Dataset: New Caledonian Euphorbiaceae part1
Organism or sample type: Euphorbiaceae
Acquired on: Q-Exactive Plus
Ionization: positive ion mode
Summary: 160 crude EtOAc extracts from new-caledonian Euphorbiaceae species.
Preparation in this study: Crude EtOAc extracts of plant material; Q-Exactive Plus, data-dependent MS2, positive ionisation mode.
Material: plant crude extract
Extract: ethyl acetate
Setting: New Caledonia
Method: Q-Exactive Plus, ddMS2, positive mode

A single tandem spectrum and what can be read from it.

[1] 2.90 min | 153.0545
153.0545 100 C8H9O3+ precursor
151.0389 4
148.9769 2
143.0339 2
135.0548 1
135.0440 2 C8H7O2+ (loss of H2O)
130.9664 2
129.9788 1
125.0598 10 C7H9O2+ (loss of CO)
125.0234 1
111.9686 3
111.0806 1
111.0443 1
110.0365 1
107.0856 1
107.0493 5 C7H7O+ (loss of CH2O2)
107.0131 1
97.0650 1
95.0497 1 C6H7O+ (loss of C2H2O2)
93.0702 1
93.0338 1
79.0547 3 C6H7+ (loss of C2H2O3)
79.0183 1
72.9377 1
71.9407 1
71.9298 1
70.9424 2
Interpretation: [M+H]+ of C8H8O3. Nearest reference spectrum Atranol, Cc1cc(O)c(C=O)c(O)c1; the fit is partial, so an isomer is as likely.
